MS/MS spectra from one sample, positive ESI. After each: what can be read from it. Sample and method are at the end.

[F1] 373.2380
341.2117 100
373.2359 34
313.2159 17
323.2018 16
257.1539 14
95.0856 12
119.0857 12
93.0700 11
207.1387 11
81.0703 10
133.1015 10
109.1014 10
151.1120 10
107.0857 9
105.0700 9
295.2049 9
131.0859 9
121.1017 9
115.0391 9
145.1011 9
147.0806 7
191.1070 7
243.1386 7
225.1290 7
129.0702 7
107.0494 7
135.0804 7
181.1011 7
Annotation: Ion formula C23H33O4+; adduct and structure open. (p = 0.99). Retention 10.9 min.
Fragment ions: 81.0703 = C6H9+; 93.0700 = C7H9+; 95.0856 = C7H11+; 105.0700 = C8H9+; 107.0494 = C7H7O+; 107.0857 = C8H11+; 109.1014 = C8H13+; 115.0391 = C5H7O3+; 119.0857 = C9H11+; 121.1017 = C9H13+; 129.0702 = C10H9+; 131.0859 = C10H11+; 133.1015 = C10H13+; 135.0804 = C9H11O+; 145.1011 = C11H13+; 147.0806 = C10H11O+; 151.1120 = C10H15O+; 181.1011 = C14H13+; 191.1070 = C12H15O2+; 207.1387 = C13H19O2+; 243.1386 = C16H19O2+; 257.1539 = C17H21O2+; 313.2159 = C21H29O2+ loss of C2H4O2; 323.2018 = C22H27O2+ loss of CH6O2; 341.2117 = C22H29O3+ loss of CH4O; 373.2359 = precursor

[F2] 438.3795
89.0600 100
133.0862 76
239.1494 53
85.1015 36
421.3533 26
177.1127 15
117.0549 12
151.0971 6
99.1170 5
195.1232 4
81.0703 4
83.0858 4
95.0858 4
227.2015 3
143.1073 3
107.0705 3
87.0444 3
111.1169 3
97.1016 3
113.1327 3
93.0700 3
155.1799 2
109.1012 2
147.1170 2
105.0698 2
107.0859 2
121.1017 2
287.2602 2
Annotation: Ion C23H52NO6+, likely [M+NH4]+ of C23H48O6; structure open. (p = 0.97). Retention 10.9 min.
Fragment ions: 85.1015 = C6H13+; 99.1170 = C7H15+; 117.0549 = C5H9O3+; 151.0971 = C6H15O4+; 195.1232 = C8H19O5+; 239.1494 = C10H23O6+; 421.3533 = C23H49O6+ loss of NH3
Ranked candidates for C23H48O6 [M+NH4]+: 30% 2-[2-[2-[2-(2-tridecoxyethoxy)ethoxy]ethoxy]ethoxy]ethanol, CCCCCCCCCCCCCOCCOCCOCCOCCOCCO; 70% other

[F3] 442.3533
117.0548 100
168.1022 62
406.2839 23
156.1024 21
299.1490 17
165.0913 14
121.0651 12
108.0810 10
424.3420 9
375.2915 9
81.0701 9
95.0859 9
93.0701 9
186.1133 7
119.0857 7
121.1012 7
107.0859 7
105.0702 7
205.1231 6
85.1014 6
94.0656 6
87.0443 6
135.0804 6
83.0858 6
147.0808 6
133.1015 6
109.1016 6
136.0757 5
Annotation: Ion C25H48NO5+, likely [M+H]+ of C25H47NO5; structure open. (p = 0.84). Retention 10.9 min.
Fragment ions: 81.0701 = C6H9+; 83.0858 = C6H11+; 85.1014 = C6H13+; 87.0443 = C4H7O2+; 93.0701 = C7H9+; 94.0656 = C6H8N+; 95.0859 = C7H11+; 105.0702 = C8H9+; 107.0859 = C8H11+; 108.0810 = C7H10N+; 109.1016 = C8H13+; 117.0548 = C5H9O3+; 119.0857 = C9H11+; 121.0651 = C8H9O+; 121.1012 = C9H13+; 133.1015 = C10H13+; 135.0804 = C9H11O+; 136.0757 = C8H10NO+; 147.0808 = C10H11O+; 156.1024 = C8H14NO2+; 165.0913 = C10H13O2+; 168.1022 = C9H14NO2+; 186.1133 = C9H16NO3+; 205.1231 = C13H17O2+; 424.3420 = C25H46NO4+ loss of H2O

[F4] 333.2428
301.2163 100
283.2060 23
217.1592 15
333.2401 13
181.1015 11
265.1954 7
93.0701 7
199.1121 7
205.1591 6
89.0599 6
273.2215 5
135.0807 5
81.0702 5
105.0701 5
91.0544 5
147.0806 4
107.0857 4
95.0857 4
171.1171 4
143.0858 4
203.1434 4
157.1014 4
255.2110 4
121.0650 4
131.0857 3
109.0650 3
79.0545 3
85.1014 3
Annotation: Ion C21H33O3+, likely [M+H]+ of C21H32O3; structure open. (p = 0.89). Retention 10.9 min.
Fragment ions: 81.0702 = C6H9+; 91.0544 = C7H7+; 93.0701 = C7H9+; 105.0701 = C8H9+; 135.0807 = C9H11O+; 147.0806 = C10H11O+; 181.1015 = C14H13+; 205.1591 = C14H21O+; 217.1592 = C15H21O+; 265.1954 = C20H25+ loss of CH8O3; 273.2215 = C19H29O+ loss of C2H4O2; 283.2060 = C20H27O+ loss of CH6O2; 301.2163 = C20H29O2+ loss of CH4O; 333.2401 = precursor
Ranked candidates: 5% CCCCCCC=CC1=C(CC=CCCCC(=O)OC)C(=O)CC1 as [M+H]+ (in silico); 4% CCCCCC=CC=C1C(=O)C=CC1CCCCCCC(=O)OC as [M+H]+; 3% Prostaglandin A1 methyl ester, CCCCCC(O)C=CC1C=CC(=O)C1CCCCCCC(=O)OC as [M+H-H2O]+; 88% other

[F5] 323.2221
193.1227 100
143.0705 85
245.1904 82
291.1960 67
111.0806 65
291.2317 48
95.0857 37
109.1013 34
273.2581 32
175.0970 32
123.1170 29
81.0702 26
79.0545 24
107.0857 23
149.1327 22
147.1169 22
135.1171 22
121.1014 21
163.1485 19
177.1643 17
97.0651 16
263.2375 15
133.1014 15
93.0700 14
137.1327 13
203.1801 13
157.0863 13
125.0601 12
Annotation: Ion C19H31O4+, likely [M+H]+ of C19H30O4; structure open. (p = 0.91). Retention 11.0 min.
Fragment ions: 79.0545 = C6H7+; 81.0702 = C6H9+; 93.0700 = C7H9+; 95.0857 = C7H11+; 97.0651 = C6H9O+; 107.0857 = C8H11+; 109.1013 = C8H13+; 111.0806 = C7H11O+; 121.1014 = C9H13+; 123.1170 = C9H15+; 125.0601 = C7H9O2+; 133.1014 = C10H13+; 135.1171 = C10H15+; 137.1327 = C10H17+; 143.0705 = C7H11O3+; 147.1169 = C11H15+; 149.1327 = C11H17+; 157.0863 = C8H13O3+; 163.1485 = C12H19+; 175.0970 = C8H15O4+; 177.1643 = C13H21+; 193.1227 = C12H17O2+; 203.1801 = C15H23+; 245.1904 = C17H25O+ loss of C2H6O3; 291.1960 = C18H27O3+ loss of CH4O

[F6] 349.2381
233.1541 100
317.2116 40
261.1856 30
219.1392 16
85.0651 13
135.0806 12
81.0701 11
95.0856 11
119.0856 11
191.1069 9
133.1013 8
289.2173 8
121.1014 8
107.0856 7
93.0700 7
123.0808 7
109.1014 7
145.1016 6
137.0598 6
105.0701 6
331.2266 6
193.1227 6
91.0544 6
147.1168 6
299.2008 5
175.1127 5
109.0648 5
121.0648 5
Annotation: Ion formula C21H33O4+; adduct and structure open. (p = 1.00). Retention 11.0 min.
Fragment ions: 81.0701 = C6H9+; 85.0651 = C5H9O+; 91.0544 = C7H7+; 93.0700 = C7H9+; 95.0856 = C7H11+; 105.0701 = C8H9+; 107.0856 = C8H11+; 109.0648 = C7H9O+; 109.1014 = C8H13+; 119.0856 = C9H11+; 121.0648 = C8H9O+; 121.1014 = C9H13+; 123.0808 = C8H11O+; 133.1013 = C10H13+; 135.0806 = C9H11O+; 137.0598 = C8H9O2+; 145.1016 = C11H13+; 147.1168 = C11H15+; 175.1127 = C12H15O+; 191.1069 = C12H15O2+; 193.1227 = C12H17O2+; 219.1392 = C14H19O2+; 233.1541 = C15H21O2+; 261.1856 = C17H25O2+ loss of C4H8O2; 289.2173 = C19H29O2+ loss of C2H4O2; 299.2008 = C20H27O2+ loss of CH6O2; 317.2116 = C20H29O3+ loss of CH4O; 331.2266 = C21H31O3+ loss of H2O

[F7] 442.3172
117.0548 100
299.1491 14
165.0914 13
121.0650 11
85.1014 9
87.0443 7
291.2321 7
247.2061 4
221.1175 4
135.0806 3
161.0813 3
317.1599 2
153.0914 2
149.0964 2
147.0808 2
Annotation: Ion C24H44NO6+, likely [M+NH4]+ of C24H40O6; structure open. (p = 0.98). Retention 11.0 min.
Fragment ions: 85.1014 = C6H13+; 87.0443 = C4H7O2+; 117.0548 = C5H9O3+; 121.0650 = C8H9O+; 165.0914 = C10H13O2+; 247.2061 = C17H27O+; 291.2321 = C19H31O2+; 299.1491 = C15H23O6+
Ranked candidates for C24H40O6 [M+NH4]+: 43% CCCCCCCCCc1ccc(OCCOCCOCCOCC(=O)OC)cc1; 4% CCCCCCC(C)(C)c1ccc(OCCOCCOCCOCC(=O)OC)cc1 (in silico); 53% other

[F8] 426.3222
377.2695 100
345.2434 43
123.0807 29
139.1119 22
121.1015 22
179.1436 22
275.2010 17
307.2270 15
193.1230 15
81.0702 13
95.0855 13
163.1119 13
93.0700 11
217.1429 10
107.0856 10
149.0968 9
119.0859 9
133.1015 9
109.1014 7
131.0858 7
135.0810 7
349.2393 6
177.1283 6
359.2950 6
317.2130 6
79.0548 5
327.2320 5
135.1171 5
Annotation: Ion C24H44NO5+, likely [M+NH4]+ of C24H40O5; structure open. (p = 0.97). Retention 11.0 min.
Fragment ions: 79.0548 = C6H7+; 81.0702 = C6H9+; 93.0700 = C7H9+; 95.0855 = C7H11+; 107.0856 = C8H11+; 109.1014 = C8H13+; 119.0859 = C9H11+; 121.1015 = C9H13+; 123.0807 = C8H11O+; 131.0858 = C10H11+; 133.1015 = C10H13+; 135.0810 = C9H11O+; 135.1171 = C10H15+; 139.1119 = C9H15O+; 149.0968 = C10H13O+; 163.1119 = C11H15O+; 177.1283 = C12H17O+; 179.1436 = C12H19O+; 193.1230 = C12H17O2+; 217.1429 = C11H21O4+; 307.2270 = C19H31O3+; 327.2320 = C22H31O2+ loss of C2H13NO3; 345.2434 = C22H33O3+ loss of C2H11NO2; 377.2695 = C23H37O4+ loss of CH7NO

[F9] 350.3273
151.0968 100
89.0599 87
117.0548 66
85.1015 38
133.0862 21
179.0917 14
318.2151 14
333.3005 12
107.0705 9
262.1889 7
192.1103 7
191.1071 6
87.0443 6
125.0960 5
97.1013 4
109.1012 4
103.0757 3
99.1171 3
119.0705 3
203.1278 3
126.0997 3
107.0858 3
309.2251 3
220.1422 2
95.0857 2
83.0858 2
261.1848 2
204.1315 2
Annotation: Ion C19H44NO4+, likely [M+NH4]+ of C19H40O4; structure open. Class: Organooxygen compounds. (p = 0.97). Retention 11.0 min.
Fragment ions: 85.1015 = C6H13+; 87.0443 = C4H7O2+; 97.1013 = C7H13+; 107.0705 = C4H11O3+; 117.0548 = C5H9O3+; 125.0960 = C8H13O+; 151.0968 = C6H15O4+; 333.3005 = C19H41O4+ loss of NH3
Ranked candidates for C19H40O4 [M+NH4]+: 48% 2-[2-(2-tridecoxyethoxy)ethoxy]ethanol, CCCCCCCCCCCCCOCCOCCOCCO; 52% other

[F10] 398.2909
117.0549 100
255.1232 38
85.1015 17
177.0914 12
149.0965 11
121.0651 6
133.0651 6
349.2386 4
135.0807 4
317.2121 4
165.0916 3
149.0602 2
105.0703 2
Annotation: Ion formula C22H40NO5+; adduct and structure open. (p = 1.00). Retention 11.0 min.
Fragment ions: 85.1015 = C6H13+; 117.0549 = C5H9O3+; 121.0651 = C8H9O+; 133.0651 = C9H9O+; 135.0807 = C9H11O+; 149.0965 = C10H13O+; 177.0914 = C11H13O2+; 255.1232 = C13H19O5+; 349.2386 = C21H33O4+ loss of CH7NO

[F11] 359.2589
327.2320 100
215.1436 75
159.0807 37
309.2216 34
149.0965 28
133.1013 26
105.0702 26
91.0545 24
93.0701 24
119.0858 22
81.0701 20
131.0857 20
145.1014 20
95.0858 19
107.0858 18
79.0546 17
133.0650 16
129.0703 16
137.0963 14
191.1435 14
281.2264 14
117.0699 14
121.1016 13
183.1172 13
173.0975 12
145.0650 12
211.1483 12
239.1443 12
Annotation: Ion formula C23H35O3+; adduct and structure open. (p = 0.95). Retention 11.0 min.
Fragment ions: 79.0546 = C6H7+; 81.0701 = C6H9+; 91.0545 = C7H7+; 93.0701 = C7H9+; 95.0858 = C7H11+; 105.0702 = C8H9+; 107.0858 = C8H11+; 117.0699 = C9H9+; 119.0858 = C9H11+; 121.1016 = C9H13+; 129.0703 = C10H9+; 131.0857 = C10H11+; 133.0650 = C9H9O+; 133.1013 = C10H13+; 137.0963 = C9H13O+; 145.0650 = C10H9O+; 145.1014 = C11H13+; 149.0965 = C10H13O+; 159.0807 = C11H11O+; 183.1172 = C14H15+; 191.1435 = C13H19O+; 211.1483 = C16H19+; 215.1436 = C15H19O+; 281.2264 = C21H29+ loss of C2H6O3; 309.2216 = C22H29O+ loss of CH6O2; 327.2320 = C22H31O2+ loss of CH4O

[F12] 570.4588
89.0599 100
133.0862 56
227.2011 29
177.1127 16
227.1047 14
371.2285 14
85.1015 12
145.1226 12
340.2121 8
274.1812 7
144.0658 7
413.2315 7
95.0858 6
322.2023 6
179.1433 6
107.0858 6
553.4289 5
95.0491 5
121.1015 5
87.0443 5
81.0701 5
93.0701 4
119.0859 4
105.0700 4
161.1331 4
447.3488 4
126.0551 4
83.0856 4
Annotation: Ion C29H64NO9+, likely [M+NH4]+ of C29H60O9; structure open. Class: Organooxygen compounds. (p = 0.92). Retention 11.1 min.
Fragment ions: 81.0701 = C6H9+; 85.1015 = C6H13+; 87.0443 = C4H7O2+; 89.0599 = C4H9O2+; 93.0701 = C7H9+; 95.0491 = C6H7O+; 95.0858 = C7H11+; 105.0700 = C8H9+; 107.0858 = C8H11+; 119.0859 = C9H11+; 121.1015 = C9H13+; 133.0862 = C6H13O3+; 145.1226 = C8H17O2+; 161.1331 = C12H17+; 177.1127 = C8H17O4+; 179.1433 = C12H19O+; 227.2011 = C14H27O2+; 274.1812 = C17H24NO2+; 371.2285 = C16H35O9+
Ranked candidates for C29H60O9 [M+NH4]+: 30% CCCCCCCCCCCCCOCCOCCOCCOCCOCCOCCOCCOCCO; 7% CC(C)CCCCCCCCCCOCCOCCOCCOCCOCCOCCOCCOCCO; 63% other

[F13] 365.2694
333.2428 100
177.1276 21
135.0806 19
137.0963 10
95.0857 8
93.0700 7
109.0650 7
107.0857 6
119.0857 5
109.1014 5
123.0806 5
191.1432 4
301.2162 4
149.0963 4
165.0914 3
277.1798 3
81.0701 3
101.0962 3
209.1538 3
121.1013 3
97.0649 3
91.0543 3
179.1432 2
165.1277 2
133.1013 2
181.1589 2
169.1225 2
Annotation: Ion formula C22H37O4+; adduct and structure open. (p = 1.00). Retention 11.1 min.
Fragment ions: 93.0700 = C7H9+; 95.0857 = C7H11+; 107.0857 = C8H11+; 109.0650 = C7H9O+; 109.1014 = C8H13+; 119.0857 = C9H11+; 123.0806 = C8H11O+; 135.0806 = C9H11O+; 137.0963 = C9H13O+; 177.1276 = C12H17O+; 191.1432 = C13H19O+; 301.2162 = C20H29O2+ loss of C2H8O2; 333.2428 = C21H33O3+ loss of CH4O

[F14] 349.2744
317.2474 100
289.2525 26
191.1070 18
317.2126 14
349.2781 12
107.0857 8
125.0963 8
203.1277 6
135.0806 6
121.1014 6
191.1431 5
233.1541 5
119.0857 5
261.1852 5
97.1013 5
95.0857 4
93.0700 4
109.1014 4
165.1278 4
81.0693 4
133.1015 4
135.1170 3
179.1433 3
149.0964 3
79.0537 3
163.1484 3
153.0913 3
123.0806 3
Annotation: Ion formula C22H37O3+; adduct and structure open. (p = 1.00). Retention 11.1 min.
Fragment ions: 93.0700 = C7H9+; 95.0857 = C7H11+; 97.1013 = C7H13+; 107.0857 = C8H11+; 109.1014 = C8H13+; 119.0857 = C9H11+; 121.1014 = C9H13+; 125.0963 = C8H13O+; 135.0806 = C9H11O+; 191.1070 = C12H15O2+; 191.1431 = C13H19O+; 233.1541 = C15H21O2+; 261.1852 = C17H25O2+ loss of C5H12O; 289.2525 = C20H33O+ loss of C2H4O2; 317.2474 = C21H33O2+ loss of CH4O; 349.2781 = precursor

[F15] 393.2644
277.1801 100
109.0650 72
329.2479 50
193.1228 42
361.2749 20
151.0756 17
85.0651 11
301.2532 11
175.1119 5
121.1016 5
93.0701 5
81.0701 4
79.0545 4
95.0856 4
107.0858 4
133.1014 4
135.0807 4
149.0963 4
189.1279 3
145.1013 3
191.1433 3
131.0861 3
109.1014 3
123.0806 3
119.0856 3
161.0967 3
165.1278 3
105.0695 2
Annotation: Tentative composition C23H37O5+. (p = 0.85). Retention 11.1 min.
Fragment ions: 79.0545 = C6H7+; 81.0701 = C6H9+; 85.0651 = C5H9O+; 93.0701 = C7H9+; 95.0856 = C7H11+; 107.0858 = C8H11+; 109.0650 = C7H9O+; 121.1016 = C9H13+; 133.1014 = C10H13+; 151.0756 = C9H11O2+; 175.1119 = C12H15O+; 193.1228 = C12H17O2+; 277.1801 = C17H25O3+; 301.2532 = C21H33O+ loss of C2H4O4; 329.2479 = C22H33O2+ loss of CH2O2 + H2O

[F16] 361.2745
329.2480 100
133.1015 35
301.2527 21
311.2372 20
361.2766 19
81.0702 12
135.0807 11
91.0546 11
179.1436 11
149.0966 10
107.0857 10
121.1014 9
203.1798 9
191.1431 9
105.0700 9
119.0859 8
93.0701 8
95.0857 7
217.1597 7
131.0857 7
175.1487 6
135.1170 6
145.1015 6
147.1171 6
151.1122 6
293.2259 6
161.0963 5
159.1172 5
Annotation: Ion formula C23H37O3+; adduct and structure open. (p = 1.00) Possibly an in-source product of F15. Retention 11.2 min.
Fragment ions: 81.0702 = C6H9+; 91.0546 = C7H7+; 93.0701 = C7H9+; 95.0857 = C7H11+; 105.0700 = C8H9+; 107.0857 = C8H11+; 119.0859 = C9H11+; 121.1014 = C9H13+; 131.0857 = C10H11+; 133.1015 = C10H13+; 135.0807 = C9H11O+; 135.1170 = C10H15+; 145.1015 = C11H13+; 147.1171 = C11H15+; 149.0966 = C10H13O+; 151.1122 = C10H15O+; 159.1172 = C12H15+; 161.0963 = C11H13O+; 175.1487 = C13H19+; 179.1436 = C12H19O+; 191.1431 = C13H19O+; 203.1798 = C15H23+; 217.1597 = C15H21O+; 293.2259 = C22H29+ loss of CH8O3; 301.2527 = C21H33O+ loss of C2H4O2; 311.2372 = C22H31O+ loss of CH6O2; 329.2480 = C22H33O2+ loss of CH4O; 361.2766 = precursor

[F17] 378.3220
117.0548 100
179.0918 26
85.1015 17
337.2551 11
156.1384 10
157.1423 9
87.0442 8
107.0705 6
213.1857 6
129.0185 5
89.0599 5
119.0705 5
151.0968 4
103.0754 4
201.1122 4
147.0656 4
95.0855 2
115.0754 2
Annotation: Ion formula C20H44NO5+; adduct and structure open. (p = 0.95). Retention 11.2 min.
Fragment ions: 85.1015 = C6H13+; 87.0442 = C4H7O2+; 103.0754 = C5H11O2+; 107.0705 = C4H11O3+; 117.0548 = C5H9O3+; 119.0705 = C5H11O3+; 151.0968 = C6H15O4+; 156.1384 = C9H18NO+; 179.0918 = C7H15O5+; 201.1122 = C10H17O4+

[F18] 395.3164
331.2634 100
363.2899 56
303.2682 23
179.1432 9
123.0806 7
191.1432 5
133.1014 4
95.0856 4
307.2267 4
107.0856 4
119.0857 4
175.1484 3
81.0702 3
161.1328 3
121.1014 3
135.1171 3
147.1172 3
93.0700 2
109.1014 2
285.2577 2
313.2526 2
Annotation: Ion formula C24H43O4+; adduct and structure open. (p = 1.00). Retention 11.2 min.
Fragment ions: 95.0856 = C7H11+; 123.0806 = C8H11O+; 133.1014 = C10H13+; 179.1432 = C12H19O+; 191.1432 = C13H19O+; 303.2682 = C21H35O+ loss of C3H8O3; 331.2634 = C22H35O2+ loss of C2H8O2; 363.2899 = C23H39O3+ loss of CH4O

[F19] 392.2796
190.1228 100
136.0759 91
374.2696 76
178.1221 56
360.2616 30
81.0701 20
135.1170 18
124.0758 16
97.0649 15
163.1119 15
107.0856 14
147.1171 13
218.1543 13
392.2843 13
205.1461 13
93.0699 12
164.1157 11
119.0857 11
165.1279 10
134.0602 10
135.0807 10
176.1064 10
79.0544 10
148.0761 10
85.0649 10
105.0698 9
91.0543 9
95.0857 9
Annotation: Ion formula C23H38NO4+; adduct and structure open. (p = 0.96). Retention 11.2 min.
Fragment ions: 79.0544 = C6H7+; 81.0701 = C6H9+; 85.0649 = C5H9O+; 91.0543 = C7H7+; 93.0699 = C7H9+; 95.0857 = C7H11+; 97.0649 = C6H9O+; 105.0698 = C8H9+; 107.0856 = C8H11+; 119.0857 = C9H11+; 124.0758 = C7H10NO+; 134.0602 = C8H8NO+; 135.0807 = C9H11O+; 135.1170 = C10H15+; 136.0759 = C8H10NO+; 147.1171 = C11H15+; 148.0761 = C9H10NO+; 163.1119 = C11H15O+; 165.1279 = C11H17O+; 176.1064 = C11H14NO+; 178.1221 = C11H16NO+; 190.1228 = C12H16NO+; 205.1461 = C13H19NO+•; 218.1543 = C14H20NO+; 374.2696 = C23H36NO3+ loss of H2O; 392.2843 = precursor

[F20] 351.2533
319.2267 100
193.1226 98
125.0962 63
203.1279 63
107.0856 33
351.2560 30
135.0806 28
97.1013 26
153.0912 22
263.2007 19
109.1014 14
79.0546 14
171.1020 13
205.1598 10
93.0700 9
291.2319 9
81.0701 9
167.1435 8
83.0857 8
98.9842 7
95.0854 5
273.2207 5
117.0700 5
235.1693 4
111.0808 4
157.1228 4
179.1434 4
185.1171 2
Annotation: Ion formula C21H35O4+; adduct and structure open. (p = 0.99). Retention 11.2 min.
Fragment ions: 79.0546 = C6H7+; 81.0701 = C6H9+; 83.0857 = C6H11+; 93.0700 = C7H9+; 95.0854 = C7H11+; 97.1013 = C7H13+; 107.0856 = C8H11+; 109.1014 = C8H13+; 117.0700 = C9H9+; 125.0962 = C8H13O+; 135.0806 = C9H11O+; 153.0912 = C9H13O2+; 167.1435 = C11H19O+; 171.1020 = C9H15O3+; 193.1226 = C12H17O2+; 203.1279 = C10H19O4+; 205.1598 = C14H21O+; 235.1693 = C15H23O2+; 263.2007 = C17H27O2+ loss of C4H8O2; 291.2319 = C19H31O2+ loss of C2H4O2; 319.2267 = C20H31O3+ loss of CH4O; 351.2560 = precursor

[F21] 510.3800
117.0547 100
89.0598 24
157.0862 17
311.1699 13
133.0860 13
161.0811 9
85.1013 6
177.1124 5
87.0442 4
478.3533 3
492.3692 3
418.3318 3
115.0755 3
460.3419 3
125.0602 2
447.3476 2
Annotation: Ion formula C29H52NO6+; adduct and structure open. Another ion of the same compound would help confirm this. (p = 0.95). Retention 11.3 min.
Fragment ions: 85.1013 = C6H13+; 117.0547 = C5H9O3+; 157.0862 = C8H13O3+; 161.0811 = C7H13O4+

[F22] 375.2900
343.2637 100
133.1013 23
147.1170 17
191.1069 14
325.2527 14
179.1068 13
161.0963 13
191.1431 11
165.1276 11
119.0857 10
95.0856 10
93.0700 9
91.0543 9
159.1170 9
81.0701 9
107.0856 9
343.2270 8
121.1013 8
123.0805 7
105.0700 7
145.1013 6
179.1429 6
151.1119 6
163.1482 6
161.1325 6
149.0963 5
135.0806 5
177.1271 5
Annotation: Ion formula C24H39O3+; adduct and structure open. (p = 1.00). Retention 11.3 min.
Fragment ions: 81.0701 = C6H9+; 91.0543 = C7H7+; 93.0700 = C7H9+; 95.0856 = C7H11+; 105.0700 = C8H9+; 107.0856 = C8H11+; 119.0857 = C9H11+; 121.1013 = C9H13+; 123.0805 = C8H11O+; 133.1013 = C10H13+; 135.0806 = C9H11O+; 145.1013 = C11H13+; 147.1170 = C11H15+; 149.0963 = C10H13O+; 151.1119 = C10H15O+; 159.1170 = C12H15+; 161.0963 = C11H13O+; 161.1325 = C12H17+; 163.1482 = C12H19+; 165.1276 = C11H17O+; 177.1271 = C12H17O+; 179.1068 = C11H15O2+; 179.1429 = C12H19O+; 191.1069 = C12H15O2+; 191.1431 = C13H19O+; 325.2527 = C23H33O+ loss of CH6O2; 343.2637 = C23H35O2+ loss of CH4O

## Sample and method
Source given for the study: environmental samples
MS platform: Q Exactive
Study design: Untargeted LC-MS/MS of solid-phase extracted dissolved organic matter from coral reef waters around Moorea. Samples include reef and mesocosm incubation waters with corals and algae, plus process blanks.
Extract: solid-phase extraction (PPL)
Material: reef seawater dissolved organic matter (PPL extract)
Setting: coral reef, Moorea
Dataset: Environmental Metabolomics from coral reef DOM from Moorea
